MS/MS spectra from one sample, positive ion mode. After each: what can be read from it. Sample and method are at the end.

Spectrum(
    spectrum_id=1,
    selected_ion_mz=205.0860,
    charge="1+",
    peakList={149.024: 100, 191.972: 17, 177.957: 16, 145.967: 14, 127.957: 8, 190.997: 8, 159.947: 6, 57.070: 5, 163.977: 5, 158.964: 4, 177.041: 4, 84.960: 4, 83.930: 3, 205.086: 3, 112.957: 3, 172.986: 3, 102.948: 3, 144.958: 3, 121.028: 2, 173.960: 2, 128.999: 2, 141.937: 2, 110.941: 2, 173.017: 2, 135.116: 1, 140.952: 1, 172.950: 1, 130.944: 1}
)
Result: Composition C12H13O3+; not identified further. Estimated probability 0.98. Retention 14.4 min. CE 32.
Chance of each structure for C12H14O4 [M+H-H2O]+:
- Diethyl phthalate, CCOC(=O)c1ccccc1C(=O)OCC 0.11
- Monobutyl phthalate, CCCCOC(=O)c1ccccc1C(=O)O 0.08
- other 0.81
Assigned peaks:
- 205.086 precursor
- 149.024 C8H5O3+
- 57.070 C4H9+

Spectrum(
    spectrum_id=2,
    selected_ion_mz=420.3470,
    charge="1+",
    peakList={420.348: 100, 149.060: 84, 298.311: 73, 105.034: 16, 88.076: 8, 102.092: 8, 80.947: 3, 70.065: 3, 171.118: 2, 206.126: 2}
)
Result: Ion C26H46NO3+, likely [M+H]+ of C26H45NO3; structure open. Estimated probability 0.87. Retention 14.4 min. CE 32.
Chance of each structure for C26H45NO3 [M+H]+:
- CCCCCCCCCCCCCCCN(CCO)CCOC(=O)c1ccccc1 (in silico) 0.23
- other 0.77
Assigned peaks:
- 420.348 precursor
- 298.311 C19H40NO+
- 149.060 C9H9O2+
- 105.034 C7H5O+
- 102.092 C5H12NO+
- 88.076 C4H10NO+

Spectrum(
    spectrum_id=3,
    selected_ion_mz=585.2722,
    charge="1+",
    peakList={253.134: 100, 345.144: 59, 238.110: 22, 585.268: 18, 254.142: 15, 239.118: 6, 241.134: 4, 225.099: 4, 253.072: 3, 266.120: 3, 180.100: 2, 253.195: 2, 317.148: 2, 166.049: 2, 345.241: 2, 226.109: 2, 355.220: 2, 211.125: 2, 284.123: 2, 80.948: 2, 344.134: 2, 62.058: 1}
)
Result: Ion C33H37N4O6+, likely [M+H]+ of C33H36N4O6; structure open. Estimated probability 0.96. Retention 14.5 min. CE 32.
Chance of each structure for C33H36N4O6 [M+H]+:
- C=CC1=C(C)C(=Cc2[nH]c(Cc3[nH]c(C=C4NC(=O)C(C)=C4CCC(=O)O)c(CCC(=O)O)c3C)c(C)c2C=C)NC1=O 0.07
- C=CC1=C(C)C(=O)NC1=Cc1[nH]c(Cc2[nH]c(C=C3NC(=O)C(C)=C3CCC(=O)O)c(CCC(=O)O)c2C)c(C)c1C=C 0.06
- C=CC1=C(C)C(=O)NC1=Cc1[nH]c(Cc2[nH]c(C=C3NC(=O)C(C)=C3CCC(=O)O)c(CCC(=O)O)c2C)c(C=C)c1C 0.05
- other 0.82
Assigned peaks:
- 585.268 precursor
- 345.144 C18H21N2O5+
- 254.142 C16H18N2O+•
- 253.134 C16H17N2O+
- 241.134 C15H17N2O+
- 239.118 C15H15N2O+
- 238.110 C15H14N2O+•

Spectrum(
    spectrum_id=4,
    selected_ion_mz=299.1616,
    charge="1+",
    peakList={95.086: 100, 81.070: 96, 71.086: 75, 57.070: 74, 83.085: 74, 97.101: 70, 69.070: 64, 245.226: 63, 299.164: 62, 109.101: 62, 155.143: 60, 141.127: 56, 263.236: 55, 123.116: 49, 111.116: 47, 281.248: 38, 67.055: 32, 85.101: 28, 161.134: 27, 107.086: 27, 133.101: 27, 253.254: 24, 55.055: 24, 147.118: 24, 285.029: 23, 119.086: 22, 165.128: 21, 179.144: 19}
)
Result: Composition C17H24NaO3+; not identified further. Another ion of the same compound would help confirm this. Estimated probability 0.91. Retention 14.5 min. CE 32.
Assigned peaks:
- 299.164 precursor
- 179.144 C12H19O+
- 165.128 C11H17O+
- 155.143 C10H19O+
- 147.118 C11H15+
- 141.127 C9H17O+
- 133.101 C10H13+
- 123.116 C9H15+
- 119.086 C9H11+
- 111.116 C8H15+
- 109.101 C8H13+
- 107.086 C8H11+
- 97.101 C7H13+
- 95.086 C7H11+
- 85.101 C6H13+
- 83.085 C6H11+
- 81.070 C6H9+
- 71.086 C5H11+
- 69.070 C5H9+
- 67.055 C5H7+
- 57.070 C4H9+
- 55.055 C4H7+

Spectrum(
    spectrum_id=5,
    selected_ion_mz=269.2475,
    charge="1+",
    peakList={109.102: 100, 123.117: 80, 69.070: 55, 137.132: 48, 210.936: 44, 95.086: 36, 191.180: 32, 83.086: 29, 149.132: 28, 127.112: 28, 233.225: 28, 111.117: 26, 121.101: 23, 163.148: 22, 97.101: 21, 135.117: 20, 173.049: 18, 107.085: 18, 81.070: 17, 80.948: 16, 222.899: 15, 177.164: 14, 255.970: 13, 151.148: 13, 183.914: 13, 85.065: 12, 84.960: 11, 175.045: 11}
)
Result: Composition C17H33O2+; not identified further. Estimated probability 1.00. Retention 14.4 min. CE 32.
Assigned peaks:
- 191.180 C14H23+
- 151.148 C11H19+
- 137.132 C10H17+
- 135.117 C10H15+
- 127.112 C8H15O+
- 123.117 C9H15+
- 121.101 C9H13+
- 111.117 C8H15+
- 109.102 C8H13+
- 107.085 C8H11+
- 97.101 C7H13+
- 95.086 C7H11+
- 85.065 C5H9O+
- 83.086 C6H11+
- 81.070 C6H9+
- 69.070 C5H9+

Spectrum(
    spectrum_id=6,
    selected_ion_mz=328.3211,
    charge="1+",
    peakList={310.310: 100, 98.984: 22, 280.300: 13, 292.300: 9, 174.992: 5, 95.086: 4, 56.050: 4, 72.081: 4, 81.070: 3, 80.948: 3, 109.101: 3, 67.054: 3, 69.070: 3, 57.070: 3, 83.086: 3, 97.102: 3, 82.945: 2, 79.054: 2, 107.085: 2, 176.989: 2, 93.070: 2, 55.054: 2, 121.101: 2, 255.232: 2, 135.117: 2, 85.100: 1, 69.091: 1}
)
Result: Ion C20H42NO2+, likely [M+H]+ of C20H41NO2; structure open. Likely class: Organooxygen compounds. Estimated probability 0.95. Retention 14.5 min. CE 32.
Assigned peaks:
- 310.310 C20H40NO+
- 292.300 C20H38N+
- 280.300 C19H38N+
- 95.086 C7H11+

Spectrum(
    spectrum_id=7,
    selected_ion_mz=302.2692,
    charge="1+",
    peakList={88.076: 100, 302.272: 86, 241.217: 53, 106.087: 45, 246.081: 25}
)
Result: Composition C17H36NO3+; not identified further. Estimated probability 0.96. Retention 14.4 min. CE 32.
Chance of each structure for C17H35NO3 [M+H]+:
- N,N-bis(2-hydroxyethyl)tridecanamide, CCCCCCCCCCCCC(=O)N(CCO)CCO 0.12
- other 0.88
Assigned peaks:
- 302.272 precursor
- 241.217 C15H29O2+
- 106.087 C4H12NO2+
- 88.076 C4H10NO+

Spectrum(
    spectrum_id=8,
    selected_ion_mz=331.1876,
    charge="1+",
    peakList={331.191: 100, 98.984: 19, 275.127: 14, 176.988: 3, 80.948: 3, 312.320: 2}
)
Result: No confident match or formula. Retention 14.5 min. CE 32.

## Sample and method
Organism or sample type: Homo sapiens
Mass spectrometer: Thermo Q Exactive HF-X Orbitrap
Study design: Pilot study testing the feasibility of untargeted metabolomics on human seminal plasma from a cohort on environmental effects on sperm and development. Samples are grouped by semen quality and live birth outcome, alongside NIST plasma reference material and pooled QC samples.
Birth outcome: Live birth
Clinical group: low semen quality
Material: seminal plasma
Sample: seminal quality: LSQ
Study: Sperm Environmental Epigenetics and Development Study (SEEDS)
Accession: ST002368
